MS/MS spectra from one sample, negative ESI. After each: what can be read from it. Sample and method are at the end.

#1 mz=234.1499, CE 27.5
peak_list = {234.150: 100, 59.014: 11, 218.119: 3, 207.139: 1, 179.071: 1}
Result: Main product ions: 218.119 C13H16NO2-, 207.139 C13H19O2-, 59.014 C2H3O2-. Likely formula C14H21NO2 ([M-H]-, ion C14H20NO2-). Confidence 0.98.
Possible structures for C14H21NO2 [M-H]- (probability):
  2,6-ditert-butyl-4-nitrosophenol, CC(C)(C)c1cc(N=O)cc(C(C)(C)C)c1O, p=20%
  not listed, p=80%

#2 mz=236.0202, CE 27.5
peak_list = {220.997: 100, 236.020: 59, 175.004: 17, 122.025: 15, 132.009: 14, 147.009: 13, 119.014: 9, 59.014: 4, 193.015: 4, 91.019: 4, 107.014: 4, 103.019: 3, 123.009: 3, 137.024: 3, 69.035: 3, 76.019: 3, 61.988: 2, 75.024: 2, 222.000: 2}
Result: Likely formula C10H7NO6 ([M-H]-, ion C10H6NO6-). Confidence 0.84.

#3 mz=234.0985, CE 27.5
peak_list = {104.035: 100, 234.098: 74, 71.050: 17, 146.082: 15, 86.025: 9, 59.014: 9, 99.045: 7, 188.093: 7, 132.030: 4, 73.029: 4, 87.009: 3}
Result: Fragments: 146.082 C6H12NO3-, 104.035 C3H6NO3-, 71.050 C4H7O-. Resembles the [M-H]- spectrum of Hopantenic acid (CC(C)(CO)C(O)C(=O)NCCCC(=O)O, m/z 232.1190); the precursor differs by +O -CH2. Likely C9H17NO6, observed as [M-H]-. The link is tentative. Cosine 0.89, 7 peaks.

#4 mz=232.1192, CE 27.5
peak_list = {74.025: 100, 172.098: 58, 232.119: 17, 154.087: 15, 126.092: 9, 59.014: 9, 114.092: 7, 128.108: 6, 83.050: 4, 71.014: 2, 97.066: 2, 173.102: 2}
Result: The ion is C10H18NO5-. Confidence 1.00.

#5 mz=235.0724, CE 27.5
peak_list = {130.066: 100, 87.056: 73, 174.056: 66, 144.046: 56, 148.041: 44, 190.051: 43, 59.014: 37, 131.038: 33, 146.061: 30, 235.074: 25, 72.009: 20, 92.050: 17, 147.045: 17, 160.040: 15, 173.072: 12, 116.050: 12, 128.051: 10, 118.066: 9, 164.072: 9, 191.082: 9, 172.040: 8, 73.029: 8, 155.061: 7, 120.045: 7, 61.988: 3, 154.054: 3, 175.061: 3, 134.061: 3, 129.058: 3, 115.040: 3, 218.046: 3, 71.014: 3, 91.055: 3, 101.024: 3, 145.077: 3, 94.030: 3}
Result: Likely formula C11H12N2O4 ([M-H]-, ion C11H11N2O4-). Confidence 0.98.
Possible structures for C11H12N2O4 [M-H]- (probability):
  Formylkynurenine, NC(CC(=O)c1ccccc1NC=O)C(=O)O, p=4%
  NC(CC12OOC1Nc1ccccc12)C(=O)O, p=4%
  3-(3-hydroxy-2-oxo-2,3-dihydro-1H-indol-3-yl)-alanine, NC(CC1(O)C(=O)Nc2ccccc21)C(=O)O, p=3%
  not listed, p=89%

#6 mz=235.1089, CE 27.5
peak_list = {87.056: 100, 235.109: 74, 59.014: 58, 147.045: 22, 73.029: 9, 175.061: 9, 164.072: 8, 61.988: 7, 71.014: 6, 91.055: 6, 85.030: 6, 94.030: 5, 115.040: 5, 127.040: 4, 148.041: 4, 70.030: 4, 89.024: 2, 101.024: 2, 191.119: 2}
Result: C12H16N2O3, [M-H]-: Ala-phe or an isomer (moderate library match). O=C(NC(Cc1ccccc1)C(=O)O)C(C)N. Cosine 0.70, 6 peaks.

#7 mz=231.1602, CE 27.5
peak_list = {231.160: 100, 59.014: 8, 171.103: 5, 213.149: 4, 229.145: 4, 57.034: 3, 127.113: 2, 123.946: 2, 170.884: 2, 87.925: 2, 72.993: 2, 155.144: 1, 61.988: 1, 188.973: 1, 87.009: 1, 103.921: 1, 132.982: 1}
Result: Likely formula C12H24O4 ([M-H]-, ion C12H23O4-). Confidence 0.93.
Possible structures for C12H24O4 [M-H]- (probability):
  9,10-dihydroxydodecanoic acid, CCC(O)C(O)CCCCCCCC(=O)O, p=22%
  O=C(O)CCCCCCCC(O)CCCO (in silico), p=13%
  9,11-dihydroxydodecanoic acid, CC(O)CC(O)CCCCCCCC(=O)O, p=8%
  not listed, p=57%

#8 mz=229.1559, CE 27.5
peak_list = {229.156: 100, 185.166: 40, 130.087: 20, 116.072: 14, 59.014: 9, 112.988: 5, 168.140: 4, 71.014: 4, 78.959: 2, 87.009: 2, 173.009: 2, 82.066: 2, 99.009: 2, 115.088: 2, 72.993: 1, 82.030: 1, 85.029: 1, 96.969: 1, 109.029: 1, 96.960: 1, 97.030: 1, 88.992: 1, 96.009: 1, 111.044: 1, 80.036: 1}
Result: Likely formula C11H22N2O3 ([M-H]-, ion C11H21N2O3-). Confidence 0.95.
Possible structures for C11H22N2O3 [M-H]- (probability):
  Valylleucine, CC(C)CC(NC(=O)C(N)C(C)C)C(=O)O, p=24%
  ValylIsoleucine, CCC(C)C(NC(=O)C(N)C(C)C)C(=O)O, p=15%
  Leucylvaline, CC(C)CC(N)C(=O)NC(C(=O)O)C(C)C, p=3%
  not listed, p=58%

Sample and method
Organism listed for the study: Manihot esculenta
Instrument: Q Exactive
Data set: Reference metabolome of Manihot esculenta, several tissues, redundant spectra removed
